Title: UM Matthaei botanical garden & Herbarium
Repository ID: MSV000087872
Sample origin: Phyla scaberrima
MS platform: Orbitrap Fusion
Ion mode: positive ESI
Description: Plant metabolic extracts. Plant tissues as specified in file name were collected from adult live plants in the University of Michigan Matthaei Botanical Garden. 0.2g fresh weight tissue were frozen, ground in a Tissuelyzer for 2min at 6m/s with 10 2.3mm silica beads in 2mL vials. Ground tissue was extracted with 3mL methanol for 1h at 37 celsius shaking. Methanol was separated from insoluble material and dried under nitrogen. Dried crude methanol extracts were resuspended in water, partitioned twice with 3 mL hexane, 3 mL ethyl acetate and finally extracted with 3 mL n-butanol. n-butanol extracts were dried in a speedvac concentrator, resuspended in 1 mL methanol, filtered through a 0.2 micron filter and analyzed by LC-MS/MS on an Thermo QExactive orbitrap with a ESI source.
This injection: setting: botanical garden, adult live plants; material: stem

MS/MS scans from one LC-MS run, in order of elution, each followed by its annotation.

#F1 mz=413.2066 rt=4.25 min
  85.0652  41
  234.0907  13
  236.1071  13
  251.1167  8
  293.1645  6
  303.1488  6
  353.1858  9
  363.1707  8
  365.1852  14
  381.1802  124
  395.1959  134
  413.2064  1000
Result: Likely formula C23H28N2O5 ([M+H]+, ion C23H29N2O5+). Estimated probability 0.96.
Fragment ions: 413.2064 = precursor; 395.1959 = C23H27N2O4+; 381.1802 = C22H25N2O4+; 365.1852 = C22H25N2O3+; 363.1707 = C22H23N2O3+; 353.1858 = C21H25N2O3+; 303.1488 = C20H19N2O+; 293.1645 = C19H21N2O+; 251.1167 = C16H15N2O+; 236.1071 = C16H14NO+; 234.0907 = C16H12NO+; 85.0652 = C5H9O+

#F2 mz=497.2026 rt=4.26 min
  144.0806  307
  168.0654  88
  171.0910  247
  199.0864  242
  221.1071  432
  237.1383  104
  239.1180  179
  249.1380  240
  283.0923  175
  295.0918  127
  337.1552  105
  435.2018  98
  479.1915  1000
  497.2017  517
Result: Likely formula C25H28N4O7 ([M+H]+, ion C25H29N4O7+). Estimated probability 0.92.
Fragment ions: 497.2017 = precursor; 479.1915 = C25H27N4O6+; 435.2018 = C24H27N4O4+; 337.1552 = C20H21N2O3+; 295.0918 = C13H15N2O6+; 283.0923 = C12H15N2O6+; 249.1380 = C17H17N2+; 239.1180 = C15H15N2O+; 237.1383 = C16H17N2+; 221.1071 = C15H13N2+; 199.0864 = C12H11N2O+; 171.0910 = C11H11N2+; 168.0654 = C8H10NO3+; 144.0806 = C10H10N+

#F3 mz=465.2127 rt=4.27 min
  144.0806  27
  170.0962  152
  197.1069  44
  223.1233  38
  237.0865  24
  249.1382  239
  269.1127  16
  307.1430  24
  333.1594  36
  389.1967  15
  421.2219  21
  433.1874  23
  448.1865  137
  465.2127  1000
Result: Likely formula C25H28N4O5 ([M+H]+, ion C25H29N4O5+). Estimated probability 0.74.
Fragment ions: 465.2127 = precursor; 448.1865 = C25H26N3O5+; 433.1874 = C24H25N4O4+; 421.2219 = C24H29N4O3+; 389.1967 = C23H25N4O2+; 333.1594 = C21H21N2O2+; 307.1430 = C19H19N2O2+; 269.1127 = C12H17N2O5+; 249.1382 = C17H17N2+; 237.0865 = C11H13N2O4+; 223.1233 = C15H15N2+; 197.1069 = C13H13N2+; 170.0962 = C12H12N+; 144.0806 = C10H10N+

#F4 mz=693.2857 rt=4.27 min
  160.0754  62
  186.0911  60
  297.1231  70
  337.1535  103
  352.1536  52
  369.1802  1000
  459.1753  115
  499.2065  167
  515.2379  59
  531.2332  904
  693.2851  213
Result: Likely formula C33H44N2O14 ([M+H]+, ion C33H45N2O14+). Class: Organooxygen compounds. Estimated probability 0.95.
Fragment ions: 693.2851 = precursor; 531.2332 = C27H35N2O9+; 515.2379 = C27H35N2O8+; 499.2065 = C26H31N2O8+; 459.1753 = C23H27N2O8+; 369.1802 = C21H25N2O4+; 352.1536 = C21H22NO4+; 337.1535 = C20H21N2O3+; 297.1231 = C17H17N2O3+; 186.0911 = C12H12NO+; 160.0754 = C10H10NO+

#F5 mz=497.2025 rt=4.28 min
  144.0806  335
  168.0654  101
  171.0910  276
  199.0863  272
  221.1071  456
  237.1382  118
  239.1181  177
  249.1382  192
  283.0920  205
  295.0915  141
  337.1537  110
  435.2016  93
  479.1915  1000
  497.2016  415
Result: Likely formula C25H28N4O7 ([M+H]+, ion C25H29N4O7+). Estimated probability 0.91.
Fragment ions: 497.2016 = precursor; 479.1915 = C25H27N4O6+; 435.2016 = C24H27N4O4+; 337.1537 = C20H21N2O3+; 295.0915 = C13H15N2O6+; 283.0920 = C12H15N2O6+; 249.1382 = C17H17N2+; 239.1181 = C15H15N2O+; 237.1382 = C16H17N2+; 221.1071 = C15H13N2+; 199.0863 = C12H11N2O+; 171.0910 = C11H11N2+; 168.0654 = C8H10NO3+; 144.0806 = C10H10N+

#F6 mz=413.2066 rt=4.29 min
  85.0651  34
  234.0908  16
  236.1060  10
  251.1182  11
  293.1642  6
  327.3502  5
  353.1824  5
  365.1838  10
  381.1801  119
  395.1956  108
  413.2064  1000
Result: Likely formula C23H28N2O5 ([M+H]+, ion C23H29N2O5+). Estimated probability 0.96.
Fragment ions: 413.2064 = precursor; 395.1956 = C23H27N2O4+; 381.1801 = C22H25N2O4+; 293.1642 = C19H21N2O+; 251.1182 = C16H15N2O+; 236.1060 = C16H14NO+; 234.0908 = C16H12NO+; 85.0651 = C5H9O+

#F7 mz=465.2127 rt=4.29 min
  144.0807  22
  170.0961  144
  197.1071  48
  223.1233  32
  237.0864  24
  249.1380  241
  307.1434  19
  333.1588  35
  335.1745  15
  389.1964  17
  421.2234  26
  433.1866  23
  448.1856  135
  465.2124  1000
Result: Likely formula C25H28N4O5 ([M+H]+, ion C25H29N4O5+). Estimated probability 0.74.
Fragment ions: 465.2124 = precursor; 448.1856 = C25H26N3O5+; 433.1866 = C24H25N4O4+; 421.2234 = C24H29N4O3+; 389.1964 = C23H25N4O2+; 335.1745 = C21H23N2O2+; 333.1588 = C21H21N2O2+; 307.1434 = C19H19N2O2+; 249.1380 = C17H17N2+; 237.0864 = C11H13N2O4+; 223.1233 = C15H15N2+; 197.1071 = C13H13N2+; 170.0961 = C12H12N+; 144.0807 = C10H10N+

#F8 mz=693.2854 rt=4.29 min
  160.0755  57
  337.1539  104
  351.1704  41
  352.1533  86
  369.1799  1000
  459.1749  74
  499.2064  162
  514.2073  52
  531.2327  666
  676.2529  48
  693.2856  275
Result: Likely formula C33H44N2O14 ([M+H]+, ion C33H45N2O14+). Class: Organooxygen compounds. Estimated probability 0.94.
Fragment ions: 693.2856 = precursor; 531.2327 = C27H35N2O9+; 514.2073 = C27H32NO9+; 499.2064 = C26H31N2O8+; 459.1749 = C23H27N2O8+; 369.1799 = C21H25N2O4+; 352.1533 = C21H22NO4+; 351.1704 = C21H23N2O3+; 337.1539 = C20H21N2O3+; 160.0755 = C10H10NO+

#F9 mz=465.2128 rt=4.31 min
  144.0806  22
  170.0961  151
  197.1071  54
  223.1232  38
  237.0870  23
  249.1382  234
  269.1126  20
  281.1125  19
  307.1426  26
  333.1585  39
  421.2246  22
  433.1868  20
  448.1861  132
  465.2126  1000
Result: Likely formula C25H28N4O5 ([M+H]+, ion C25H29N4O5+). Estimated probability 0.74.
Fragment ions: 465.2126 = precursor; 448.1861 = C25H26N3O5+; 433.1868 = C24H25N4O4+; 333.1585 = C21H21N2O2+; 281.1125 = C13H17N2O5+; 269.1126 = C12H17N2O5+; 249.1382 = C17H17N2+; 237.0870 = C11H13N2O4+; 223.1232 = C15H15N2+; 197.1071 = C13H13N2+; 170.0961 = C12H12N+; 144.0806 = C10H10N+

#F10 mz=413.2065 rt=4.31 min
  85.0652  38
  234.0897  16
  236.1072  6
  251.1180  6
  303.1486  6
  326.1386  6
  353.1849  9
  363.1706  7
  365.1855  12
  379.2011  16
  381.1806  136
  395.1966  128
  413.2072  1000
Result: Likely formula C23H28N2O5 ([M+H]+, ion C23H29N2O5+). Estimated probability 0.96.
Fragment ions: 413.2072 = precursor; 395.1966 = C23H27N2O4+; 381.1806 = C22H25N2O4+; 365.1855 = C22H25N2O3+; 363.1706 = C22H23N2O3+; 353.1849 = C21H25N2O3+; 326.1386 = C19H20NO4+; 303.1486 = C20H19N2O+; 251.1180 = C16H15N2O+; 236.1072 = C16H14NO+; 85.0652 = C5H9O+

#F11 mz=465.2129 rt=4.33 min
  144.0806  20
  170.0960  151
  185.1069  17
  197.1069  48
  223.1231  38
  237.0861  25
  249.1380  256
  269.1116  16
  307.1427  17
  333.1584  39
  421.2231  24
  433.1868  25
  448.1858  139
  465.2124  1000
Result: Likely formula C25H28N4O5 ([M+H]+, ion C25H29N4O5+). Estimated probability 0.74.
Fragment ions: 465.2124 = precursor; 448.1858 = C25H26N3O5+; 433.1868 = C24H25N4O4+; 421.2231 = C24H29N4O3+; 333.1584 = C21H21N2O2+; 249.1380 = C17H17N2+; 237.0861 = C11H13N2O4+; 223.1231 = C15H15N2+; 197.1069 = C13H13N2+; 185.1069 = C12H13N2+; 170.0960 = C12H12N+; 144.0806 = C10H10N+

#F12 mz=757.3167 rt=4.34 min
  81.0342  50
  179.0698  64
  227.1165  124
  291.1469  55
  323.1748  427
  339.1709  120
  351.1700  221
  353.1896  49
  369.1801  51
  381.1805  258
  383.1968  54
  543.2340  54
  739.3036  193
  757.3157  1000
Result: Formula only (level 4): C39H47ClF2N4O7, [M+H]+.
Fragment ions: 757.3157 = precursor; 739.3036 = C39H46ClF2N4O6+; 369.1801 = C21H25N2O4+; 323.1748 = C20H23N2O2+

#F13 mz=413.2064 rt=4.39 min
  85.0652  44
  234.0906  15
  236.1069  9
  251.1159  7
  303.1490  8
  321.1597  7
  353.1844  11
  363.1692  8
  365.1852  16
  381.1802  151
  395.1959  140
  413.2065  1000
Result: Likely formula C23H28N2O5 ([M+H]+, ion C23H29N2O5+). Estimated probability 0.96.
Fragment ions: 413.2065 = precursor; 395.1959 = C23H27N2O4+; 381.1802 = C22H25N2O4+; 365.1852 = C22H25N2O3+; 363.1692 = C22H23N2O3+; 321.1597 = C20H21N2O2+; 303.1490 = C20H19N2O+; 236.1069 = C16H14NO+; 234.0906 = C16H12NO+; 85.0652 = C5H9O+

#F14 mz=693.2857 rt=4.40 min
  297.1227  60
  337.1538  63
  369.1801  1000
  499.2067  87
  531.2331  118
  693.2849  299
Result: Likely formula C33H44N2O14 ([M+H]+, ion C33H45N2O14+). Class: Organooxygen compounds. Estimated probability 0.95.
Fragment ions: 693.2849 = precursor; 531.2331 = C27H35N2O9+; 499.2067 = C26H31N2O8+; 369.1801 = C21H25N2O4+; 337.1538 = C20H21N2O3+; 297.1227 = C17H17N2O3+

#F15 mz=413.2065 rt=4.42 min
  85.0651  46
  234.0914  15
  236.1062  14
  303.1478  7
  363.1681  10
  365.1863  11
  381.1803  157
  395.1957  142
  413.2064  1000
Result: Likely formula C23H28N2O5 ([M+H]+, ion C23H29N2O5+). Estimated probability 0.96.
Fragment ions: 413.2064 = precursor; 395.1957 = C23H27N2O4+; 381.1803 = C22H25N2O4+; 365.1863 = C22H25N2O3+; 303.1478 = C20H19N2O+; 236.1062 = C16H14NO+; 234.0914 = C16H12NO+; 85.0651 = C5H9O+

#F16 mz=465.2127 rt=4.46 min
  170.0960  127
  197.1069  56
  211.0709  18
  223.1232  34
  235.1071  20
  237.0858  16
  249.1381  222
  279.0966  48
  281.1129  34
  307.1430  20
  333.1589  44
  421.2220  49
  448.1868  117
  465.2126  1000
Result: Ion formula C25H29N4O5+; adduct and structure open. Estimated probability 0.99.
Fragment ions: 465.2126 = precursor; 448.1868 = C25H26N3O5+; 421.2220 = C24H29N4O3+; 333.1589 = C21H21N2O2+; 307.1430 = C19H19N2O2+; 281.1129 = C13H17N2O5+; 279.0966 = C13H15N2O5+; 249.1381 = C17H17N2+; 237.0858 = C11H13N2O4+; 235.1071 = C12H15N2O3+; 223.1232 = C15H15N2+; 211.0709 = C9H11N2O4+; 197.1069 = C13H13N2+; 170.0960 = C12H12N+

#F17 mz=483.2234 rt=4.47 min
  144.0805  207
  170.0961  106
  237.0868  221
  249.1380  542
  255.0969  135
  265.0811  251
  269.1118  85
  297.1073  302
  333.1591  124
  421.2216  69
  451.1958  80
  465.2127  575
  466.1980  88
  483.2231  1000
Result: Likely formula C25H30N4O6 ([M+H]+, ion C25H31N4O6+). Estimated probability 0.99.
Fragment ions: 483.2231 = precursor; 466.1980 = C25H28N3O6+; 465.2127 = C25H29N4O5+; 451.1958 = C24H27N4O5+; 333.1591 = C21H21N2O2+; 297.1073 = C13H17N2O6+; 265.0811 = C12H13N2O5+; 255.0969 = C11H15N2O5+; 249.1380 = C17H17N2+; 237.0868 = C11H13N2O4+; 170.0961 = C12H12N+; 144.0805 = C10H10N+

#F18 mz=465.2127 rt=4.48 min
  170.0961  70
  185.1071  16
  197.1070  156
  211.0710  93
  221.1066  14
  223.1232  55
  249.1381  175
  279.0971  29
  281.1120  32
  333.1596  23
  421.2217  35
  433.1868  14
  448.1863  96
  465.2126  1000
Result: Ion formula C25H29N4O5+; adduct and structure open. Estimated probability 0.99.
Fragment ions: 465.2126 = precursor; 448.1863 = C25H26N3O5+; 433.1868 = C24H25N4O4+; 421.2217 = C24H29N4O3+; 333.1596 = C21H21N2O2+; 281.1120 = C13H17N2O5+; 279.0971 = C13H15N2O5+; 249.1381 = C17H17N2+; 223.1232 = C15H15N2+; 221.1066 = C15H13N2+; 211.0710 = C9H11N2O4+; 197.1070 = C13H13N2+; 185.1071 = C12H13N2+; 170.0961 = C12H12N+

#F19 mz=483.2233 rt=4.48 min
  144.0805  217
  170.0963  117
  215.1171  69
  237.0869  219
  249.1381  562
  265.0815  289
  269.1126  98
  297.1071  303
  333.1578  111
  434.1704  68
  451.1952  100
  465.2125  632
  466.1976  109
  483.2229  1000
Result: Likely formula C25H30N4O6 ([M+H]+, ion C25H31N4O6+). Estimated probability 0.99.
Fragment ions: 483.2229 = precursor; 466.1976 = C25H28N3O6+; 465.2125 = C25H29N4O5+; 434.1704 = C24H24N3O5+; 297.1071 = C13H17N2O6+; 269.1126 = C12H17N2O5+; 265.0815 = C12H13N2O5+; 249.1381 = C17H17N2+; 237.0869 = C11H13N2O4+; 215.1171 = C13H15N2O+; 170.0963 = C12H12N+; 144.0805 = C10H10N+

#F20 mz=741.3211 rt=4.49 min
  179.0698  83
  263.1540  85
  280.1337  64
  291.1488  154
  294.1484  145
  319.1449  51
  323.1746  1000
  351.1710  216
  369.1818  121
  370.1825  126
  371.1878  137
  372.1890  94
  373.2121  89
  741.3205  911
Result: No confident match or formula.

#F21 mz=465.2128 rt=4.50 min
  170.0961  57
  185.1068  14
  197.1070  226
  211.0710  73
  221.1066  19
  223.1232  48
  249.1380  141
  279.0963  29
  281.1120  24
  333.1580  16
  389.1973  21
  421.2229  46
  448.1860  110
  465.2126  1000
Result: Ion formula C25H29N4O5+; adduct and structure open. Estimated probability 0.99.
Fragment ions: 465.2126 = precursor; 448.1860 = C25H26N3O5+; 421.2229 = C24H29N4O3+; 389.1973 = C23H25N4O2+; 281.1120 = C13H17N2O5+; 279.0963 = C13H15N2O5+; 249.1380 = C17H17N2+; 223.1232 = C15H15N2+; 221.1066 = C15H13N2+; 211.0710 = C9H11N2O4+; 197.1070 = C13H13N2+; 185.1068 = C12H13N2+; 170.0961 = C12H12N+

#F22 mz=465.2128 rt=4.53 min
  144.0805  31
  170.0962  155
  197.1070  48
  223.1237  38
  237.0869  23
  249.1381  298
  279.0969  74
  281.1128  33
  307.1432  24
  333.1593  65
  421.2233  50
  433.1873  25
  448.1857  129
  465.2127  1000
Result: Ion formula C25H29N4O5+; adduct and structure open. Estimated probability 0.99.
Fragment ions: 465.2127 = precursor; 448.1857 = C25H26N3O5+; 433.1873 = C24H25N4O4+; 421.2233 = C24H29N4O3+; 333.1593 = C21H21N2O2+; 307.1432 = C19H19N2O2+; 281.1128 = C13H17N2O5+; 279.0969 = C13H15N2O5+; 249.1381 = C17H17N2+; 237.0869 = C11H13N2O4+; 197.1070 = C13H13N2+; 170.0962 = C12H12N+; 144.0805 = C10H10N+

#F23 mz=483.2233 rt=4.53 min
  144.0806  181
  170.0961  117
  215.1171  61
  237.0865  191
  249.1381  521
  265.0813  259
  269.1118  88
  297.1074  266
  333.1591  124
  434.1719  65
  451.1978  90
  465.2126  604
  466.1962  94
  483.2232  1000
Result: Likely formula C25H30N4O6 ([M+H]+, ion C25H31N4O6+). Estimated probability 0.99.
Fragment ions: 483.2232 = precursor; 466.1962 = C25H28N3O6+; 465.2126 = C25H29N4O5+; 451.1978 = C24H27N4O5+; 333.1591 = C21H21N2O2+; 297.1074 = C13H17N2O6+; 265.0813 = C12H13N2O5+; 249.1381 = C17H17N2+; 237.0865 = C11H13N2O4+; 215.1171 = C13H15N2O+; 170.0961 = C12H12N+; 144.0806 = C10H10N+

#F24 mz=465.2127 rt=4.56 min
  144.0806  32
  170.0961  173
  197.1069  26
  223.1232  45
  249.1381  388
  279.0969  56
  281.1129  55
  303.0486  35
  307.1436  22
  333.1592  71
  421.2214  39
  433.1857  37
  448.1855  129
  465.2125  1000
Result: Ion formula C25H29N4O5+; adduct and structure open. Estimated probability 0.99.
Fragment ions: 465.2125 = precursor; 448.1855 = C25H26N3O5+; 433.1857 = C24H25N4O4+; 333.1592 = C21H21N2O2+; 307.1436 = C19H19N2O2+; 281.1129 = C13H17N2O5+; 279.0969 = C13H15N2O5+; 249.1381 = C17H17N2+; 223.1232 = C15H15N2+; 197.1069 = C13H13N2+; 170.0961 = C12H12N+; 144.0806 = C10H10N+

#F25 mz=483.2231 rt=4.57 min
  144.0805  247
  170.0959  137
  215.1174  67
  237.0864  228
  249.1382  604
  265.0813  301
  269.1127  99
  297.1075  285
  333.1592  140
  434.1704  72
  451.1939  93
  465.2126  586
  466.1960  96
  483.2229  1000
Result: Likely formula C25H30N4O6 ([M+H]+, ion C25H31N4O6+). Estimated probability 0.99.
Fragment ions: 483.2229 = precursor; 466.1960 = C25H28N3O6+; 465.2126 = C25H29N4O5+; 434.1704 = C24H24N3O5+; 333.1592 = C21H21N2O2+; 297.1075 = C13H17N2O6+; 269.1127 = C12H17N2O5+; 265.0813 = C12H13N2O5+; 249.1382 = C17H17N2+; 237.0864 = C11H13N2O4+; 215.1174 = C13H15N2O+; 170.0959 = C12H12N+; 144.0805 = C10H10N+

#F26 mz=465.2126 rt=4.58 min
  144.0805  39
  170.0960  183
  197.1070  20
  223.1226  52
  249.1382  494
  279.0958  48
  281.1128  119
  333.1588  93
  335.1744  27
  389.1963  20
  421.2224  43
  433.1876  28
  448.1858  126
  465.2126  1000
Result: Ion formula C25H29N4O5+; adduct and structure open. Estimated probability 0.99.
Fragment ions: 465.2126 = precursor; 448.1858 = C25H26N3O5+; 433.1876 = C24H25N4O4+; 421.2224 = C24H29N4O3+; 389.1963 = C23H25N4O2+; 335.1744 = C21H23N2O2+; 333.1588 = C21H21N2O2+; 281.1128 = C13H17N2O5+; 249.1382 = C17H17N2+; 223.1226 = C15H15N2+; 197.1070 = C13H13N2+; 170.0960 = C12H12N+; 144.0805 = C10H10N+

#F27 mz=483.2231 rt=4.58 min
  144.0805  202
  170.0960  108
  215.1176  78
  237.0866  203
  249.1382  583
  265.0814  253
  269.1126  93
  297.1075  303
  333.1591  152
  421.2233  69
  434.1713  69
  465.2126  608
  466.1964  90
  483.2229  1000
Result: Likely formula C25H30N4O6 ([M+H]+, ion C25H31N4O6+). Estimated probability 0.99.
Fragment ions: 483.2229 = precursor; 466.1964 = C25H28N3O6+; 465.2126 = C25H29N4O5+; 434.1713 = C24H24N3O5+; 421.2233 = C24H29N4O3+; 333.1591 = C21H21N2O2+; 297.1075 = C13H17N2O6+; 269.1126 = C12H17N2O5+; 265.0814 = C12H13N2O5+; 249.1382 = C17H17N2+; 237.0866 = C11H13N2O4+; 215.1176 = C13H15N2O+; 170.0960 = C12H12N+; 144.0805 = C10H10N+

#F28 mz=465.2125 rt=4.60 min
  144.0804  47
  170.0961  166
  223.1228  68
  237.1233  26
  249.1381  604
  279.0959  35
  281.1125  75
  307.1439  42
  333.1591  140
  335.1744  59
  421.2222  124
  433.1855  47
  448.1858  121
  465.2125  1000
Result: Ion formula C25H29N4O5+; adduct and structure open. Estimated probability 0.99.
Fragment ions: 465.2125 = precursor; 448.1858 = C25H26N3O5+; 433.1855 = C24H25N4O4+; 421.2222 = C24H29N4O3+; 335.1744 = C21H23N2O2+; 333.1591 = C21H21N2O2+; 307.1439 = C19H19N2O2+; 281.1125 = C13H17N2O5+; 249.1381 = C17H17N2+; 237.1233 = C12H17N2O3+; 223.1228 = C15H15N2+; 170.0961 = C12H12N+; 144.0804 = C10H10N+

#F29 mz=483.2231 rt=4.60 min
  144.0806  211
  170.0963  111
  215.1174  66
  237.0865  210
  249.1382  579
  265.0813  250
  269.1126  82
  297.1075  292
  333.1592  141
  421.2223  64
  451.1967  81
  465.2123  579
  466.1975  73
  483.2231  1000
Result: Likely formula C25H30N4O6 ([M+H]+, ion C25H31N4O6+). Estimated probability 0.99.
Fragment ions: 483.2231 = precursor; 466.1975 = C25H28N3O6+; 465.2123 = C25H29N4O5+; 451.1967 = C24H27N4O5+; 421.2223 = C24H29N4O3+; 333.1592 = C21H21N2O2+; 297.1075 = C13H17N2O6+; 269.1126 = C12H17N2O5+; 265.0813 = C12H13N2O5+; 249.1382 = C17H17N2+; 237.0865 = C11H13N2O4+; 215.1174 = C13H15N2O+; 170.0963 = C12H12N+; 144.0806 = C10H10N+

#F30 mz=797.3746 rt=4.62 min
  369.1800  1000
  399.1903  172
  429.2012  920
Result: Not annotated.

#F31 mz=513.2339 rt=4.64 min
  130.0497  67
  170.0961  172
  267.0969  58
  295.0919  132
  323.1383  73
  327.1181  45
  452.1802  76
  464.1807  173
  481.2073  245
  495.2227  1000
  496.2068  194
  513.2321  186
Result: Likely formula C26H32N4O7 ([M+H]+, ion C26H33N4O7+). Estimated probability 0.98.
Fragment ions: 513.2321 = precursor; 496.2068 = C26H30N3O7+; 495.2227 = C26H31N4O6+; 481.2073 = C25H29N4O6+; 464.1807 = C25H26N3O6+; 452.1802 = C24H26N3O6+; 327.1181 = C14H19N2O7+; 323.1383 = C19H19N2O3+; 295.0919 = C13H15N2O6+; 267.0969 = C12H15N2O5+; 170.0961 = C12H12N+; 130.0497 = C5H8NO3+

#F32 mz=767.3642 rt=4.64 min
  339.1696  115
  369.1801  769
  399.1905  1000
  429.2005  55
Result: No confident match or formula.

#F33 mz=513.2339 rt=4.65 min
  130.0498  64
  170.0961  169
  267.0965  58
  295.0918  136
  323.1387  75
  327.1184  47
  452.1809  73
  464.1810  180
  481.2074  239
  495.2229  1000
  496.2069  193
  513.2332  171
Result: Likely formula C26H32N4O7 ([M+H]+, ion C26H33N4O7+). Estimated probability 0.98.
Fragment ions: 513.2332 = precursor; 496.2069 = C26H30N3O7+; 495.2229 = C26H31N4O6+; 481.2074 = C25H29N4O6+; 464.1810 = C25H26N3O6+; 452.1809 = C24H26N3O6+; 327.1184 = C14H19N2O7+; 323.1387 = C19H19N2O3+; 295.0918 = C13H15N2O6+; 267.0965 = C12H15N2O5+; 170.0961 = C12H12N+; 130.0498 = C5H8NO3+
